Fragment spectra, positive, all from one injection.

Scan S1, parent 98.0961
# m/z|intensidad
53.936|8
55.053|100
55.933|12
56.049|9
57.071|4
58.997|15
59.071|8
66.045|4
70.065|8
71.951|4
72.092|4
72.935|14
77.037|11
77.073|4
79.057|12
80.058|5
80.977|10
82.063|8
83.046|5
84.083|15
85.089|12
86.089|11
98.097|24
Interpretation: Ion C6H12N+, likely [M+H]+ of C6H11N; structure open. (p = 0.92). Eluted at 0.9 min.
Peak assignments: 55.053 C4H7+ loss of C2H5N; 56.049 C3H6N+ loss of C3H6; 57.071 C4H9+ loss of C2H3N; 70.065 C4H8N+ loss of C2H4; 82.063 C5H8N+ loss of CH4; 98.097 precursor
Chance of each structure for C6H11N [M+H]+: 1-cyclobutylaziridine, C1CC(N2CC2)C1: 0.07; 5,5-dimethyl-1-pyrroline, CC1(C)CCC=N1: 0.07; something else: 0.86

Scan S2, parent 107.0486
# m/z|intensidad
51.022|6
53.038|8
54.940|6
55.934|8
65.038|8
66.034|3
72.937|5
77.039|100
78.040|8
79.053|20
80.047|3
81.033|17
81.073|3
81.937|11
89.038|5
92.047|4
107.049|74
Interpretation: Ion formula C7H7O+; adduct and structure open. (p = 1.00). Eluted at 1.1 min.
Peak assignments: 51.022 C4H3+ loss of C3H4O; 53.038 C4H5+ loss of C3H2O; 65.038 C5H5+ loss of C2H2O; 77.039 C6H5+ loss of CH2O; 79.053 C6H7+ loss of CO; 81.033 C5H5O+ loss of C2H2; 89.038 C7H5+ loss of H2O; 107.049 precursor

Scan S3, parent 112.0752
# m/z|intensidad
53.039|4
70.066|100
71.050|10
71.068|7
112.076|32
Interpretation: Ion formula C6H10NO+; adduct and structure open. (p = 1.00). Eluted at 1.1 min.
Peak assignments: 53.039 C4H5+ loss of C2H5NO; 70.066 C4H8N+ loss of C2H2O; 71.050 C4H7O+ loss of C2H3N; 112.076 precursor
Chance of each structure for C6H9NO [M+H]+: Cc1nc(C)c(C)o1: 0.21; something else: 0.79

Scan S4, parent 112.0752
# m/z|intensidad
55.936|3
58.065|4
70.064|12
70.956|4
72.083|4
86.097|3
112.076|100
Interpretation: Ion C6H10NO+, likely [M+H]+ of C6H9NO; structure open. (p = 0.97). Eluted at 1.1 min.
Peak assignments: 58.065 C3H8N+ loss of C3H2O; 70.064 C4H8N+ loss of C2H2O; 112.076 precursor
Chance of each structure for C6H9NO [M+H]+: Cc1nc(C)c(C)o1: 0.32; something else: 0.68

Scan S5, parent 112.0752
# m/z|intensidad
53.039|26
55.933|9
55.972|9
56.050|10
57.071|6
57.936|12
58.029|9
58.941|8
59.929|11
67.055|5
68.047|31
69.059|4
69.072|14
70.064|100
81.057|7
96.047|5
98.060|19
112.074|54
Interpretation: Ion C6H10NO+, likely [M+H]+ of C6H9NO; structure open. (p = 0.96). Eluted at 1.2 min.
Peak assignments: 53.039 C4H5+ loss of C2H5NO; 56.050 C3H6N+ loss of C3H4O; 57.071 C4H9+ loss of C2HNO; 58.029 C2H4NO+ loss of C4H6; 67.055 C5H7+ loss of CH3NO; 70.064 C4H8N+ loss of C2H2O; 98.060 C5H8NO+ loss of CH2; 112.074 precursor
Chance of each structure for C6H9NO [M+H]+: Cc1nc(C)c(C)o1: 0.38; 5-Ethyl-2-methyloxazole, CCc1cnc(C)o1: 0.08; 2,4-dimethyl-6H-1,3-oxazine, CC1=CCOC(C)=N1: 0.04; something else: 0.50

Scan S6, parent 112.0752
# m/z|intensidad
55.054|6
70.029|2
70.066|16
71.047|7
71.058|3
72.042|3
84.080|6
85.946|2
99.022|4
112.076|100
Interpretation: Ion formula C6H10NO+; adduct and structure open. (p = 0.92). Eluted at 1.3 min.
Peak assignments: 55.054 C4H7+ loss of C2H3NO; 70.029 C3H4NO+ loss of C3H6; 70.066 C4H8N+ loss of C2H2O; 84.080 C5H10N+ loss of CO; 112.076 precursor

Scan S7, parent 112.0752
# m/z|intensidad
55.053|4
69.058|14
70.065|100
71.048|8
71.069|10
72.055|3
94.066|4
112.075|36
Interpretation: Ion formula C6H10NO+; adduct and structure open. (p = 0.98). Eluted at 1.3 min.
Peak assignments: 70.065 C4H8N+ loss of C2H2O; 71.048 C4H7O+ loss of C2H3N; 94.066 C6H8N+ loss of H2O; 112.075 precursor

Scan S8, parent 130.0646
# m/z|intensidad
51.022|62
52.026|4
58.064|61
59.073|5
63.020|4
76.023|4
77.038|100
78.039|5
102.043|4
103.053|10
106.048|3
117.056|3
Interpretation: Ion formula C9H8N+; adduct and structure open. (p = 1.00). Eluted at 1.3 min.
Peak assignments: 51.022 C4H3+ loss of C5H5N; 77.038 C6H5+ loss of C3H3N; 103.053 C8H7+ loss of HCN

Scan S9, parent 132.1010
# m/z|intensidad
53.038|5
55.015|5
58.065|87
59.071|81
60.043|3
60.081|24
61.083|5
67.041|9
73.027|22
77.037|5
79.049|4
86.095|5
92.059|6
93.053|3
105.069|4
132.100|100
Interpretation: Ion formula C6H14NO2+; adduct and structure open. (p = 1.00). Eluted at 1.3 min.
Peak assignments: 53.038 C4H5+ loss of C2H9NO2; 58.065 C3H8N+ loss of C3H6O2; 60.081 C3H10N+ loss of C3H4O2; 73.027 C3H5O2+ loss of C3H9N; 86.095 C5H12N+ loss of CH2O2; 132.100 precursor
Chance of each structure for C6H13NO2 [M+H]+: Beta-alanine betaine, C[N+](C)(C)CCC(=O)[O-]: 0.44; something else: 0.56

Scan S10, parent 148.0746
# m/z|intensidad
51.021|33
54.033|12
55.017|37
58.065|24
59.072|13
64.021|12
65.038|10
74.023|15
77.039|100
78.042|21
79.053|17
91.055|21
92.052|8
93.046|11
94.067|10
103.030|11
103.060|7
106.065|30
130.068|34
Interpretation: Ion C9H10NO+, likely [M+H]+ of C9H9NO; structure open. (p = 0.96). Eluted at 1.4 min.
Peak assignments: 51.021 C4H3+ loss of C5H7NO; 54.033 C3H4N+ loss of C6H6O; 55.017 C3H3O+ loss of C6H7N; 65.038 C5H5+ loss of C4H5NO; 77.039 C6H5+ loss of C3H5NO; 79.053 C6H7+ loss of C3H3NO; 91.055 C7H7+ loss of C2H3NO; 106.065 C7H8N+ loss of C2H2O
Chance of each structure for C9H9NO [M+H]+: O=C1CCc2ccccc2N1: 0.25; Indole-3-carbinol, OCc1c[nH]c2ccccc12: 0.04; something else: 0.71

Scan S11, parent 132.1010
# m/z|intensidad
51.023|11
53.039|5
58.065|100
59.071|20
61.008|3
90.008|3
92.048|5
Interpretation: Ion formula C6H14NO2+; adduct and structure open. (p = 1.00). Eluted at 1.4 min.
Peak assignments: 51.023 C4H3+ loss of C2H11NO2; 53.039 C4H5+ loss of C2H9NO2; 58.065 C3H8N+ loss of C3H6O2
Chance of each structure for C6H13NO2 [M+H]+: Beta-alanine betaine, C[N+](C)(C)CCC(=O)[O-]: 0.40; something else: 0.60

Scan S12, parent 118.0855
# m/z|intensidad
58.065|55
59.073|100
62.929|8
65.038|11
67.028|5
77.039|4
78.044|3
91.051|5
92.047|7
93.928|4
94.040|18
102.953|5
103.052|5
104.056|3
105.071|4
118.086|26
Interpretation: Ion formula C5H12NO2+; adduct and structure open. (p = 0.99). Eluted at 1.6 min.
Peak assignments: 58.065 C3H8N+ loss of C2H4O2; 65.038 C5H5+ loss of 2 H2O + NH3; 118.086 precursor

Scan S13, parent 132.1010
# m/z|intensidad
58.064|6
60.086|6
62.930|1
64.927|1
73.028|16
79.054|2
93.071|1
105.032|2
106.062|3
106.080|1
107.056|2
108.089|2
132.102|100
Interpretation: Ion C6H14NO2+, likely [M+H]+ of C6H13NO2; structure open. (p = 0.91). Eluted at 1.7 min.
Peak assignments: 58.064 C3H8N+ loss of C3H6O2; 73.028 C3H5O2+ loss of C3H9N; 79.054 C6H7+ loss of 2 H2O + NH3; 132.102 precursor

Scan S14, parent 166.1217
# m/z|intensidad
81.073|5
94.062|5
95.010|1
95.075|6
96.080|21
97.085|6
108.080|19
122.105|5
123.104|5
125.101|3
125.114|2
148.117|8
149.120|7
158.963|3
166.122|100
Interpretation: Ion formula C10H16NO+; adduct and structure open. (p = 0.97). Eluted at 1.8 min.
Peak assignments: 96.080 C6H10N+ loss of C4H6O; 108.080 C7H10N+ loss of C3H6O; 166.122 precursor

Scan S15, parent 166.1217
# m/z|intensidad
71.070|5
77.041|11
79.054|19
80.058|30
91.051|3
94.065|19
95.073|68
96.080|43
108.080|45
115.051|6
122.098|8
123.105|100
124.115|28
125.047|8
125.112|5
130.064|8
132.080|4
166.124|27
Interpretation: Ion formula C10H16NO+; adduct and structure open. (p = 1.00). Eluted at 1.8 min.
Peak assignments: 79.054 C6H7+ loss of C4H9NO; 94.065 C6H8N+ loss of C4H8O; 96.080 C6H10N+ loss of C4H6O; 108.080 C7H10N+ loss of C3H6O; 132.080 C9H10N+ loss of CH6O

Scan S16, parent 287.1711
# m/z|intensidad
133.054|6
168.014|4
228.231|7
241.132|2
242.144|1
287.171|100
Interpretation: Unassigned. Eluted at 1.8 min.

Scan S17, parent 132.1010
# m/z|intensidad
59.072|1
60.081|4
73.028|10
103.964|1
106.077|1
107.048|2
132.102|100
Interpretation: Ion formula C6H14NO2+; adduct and structure open. (p = 1.00). Eluted at 1.9 min.
Peak assignments: 60.081 C3H10N+ loss of C3H4O2; 73.028 C3H5O2+ loss of C3H9N; 132.102 precursor
Chance of each structure: (2-hydroxy-3-oxopropyl)-trimethylazanium, C[N+](C)(C)CC(O)C=O as [M]+: 0.18; Beta-alanine betaine, C[N+](C)(C)CCC(=O)[O-] as [M+H]+: 0.14; something else: 0.68

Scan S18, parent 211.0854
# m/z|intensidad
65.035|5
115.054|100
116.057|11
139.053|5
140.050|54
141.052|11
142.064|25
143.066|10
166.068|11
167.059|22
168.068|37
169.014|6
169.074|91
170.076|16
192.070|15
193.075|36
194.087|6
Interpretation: Ion C13H11N2O+, likely [M+H]+ of C13H10N2O; structure open. (p = 0.89). Eluted at 1.9 min.
Peak assignments: 115.054 C9H7+ loss of C4H4N2O; 139.053 C11H7+ loss of C2H4N2O; 140.050 C10H6N+ loss of C3H5NO; 142.064 C10H8N+ loss of C3H3NO; 167.059 C11H7N2+ loss of C2H4O; 169.074 C11H9N2+ loss of C2H2O; 193.075 C13H9N2+ loss of H2O

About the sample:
Organism or sample type: Antarctic bacteria
MS platform: Agilent QTOF
Study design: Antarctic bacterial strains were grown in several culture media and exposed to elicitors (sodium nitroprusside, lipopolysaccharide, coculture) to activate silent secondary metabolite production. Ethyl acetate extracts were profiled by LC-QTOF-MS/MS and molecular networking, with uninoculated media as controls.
Medium: YES
Treatment: sodium nitroprusside (SNP)
Study: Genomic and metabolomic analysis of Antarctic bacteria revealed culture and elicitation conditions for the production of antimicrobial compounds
Keywords: Metabolome, Antarctic, Bacteria
MassIVE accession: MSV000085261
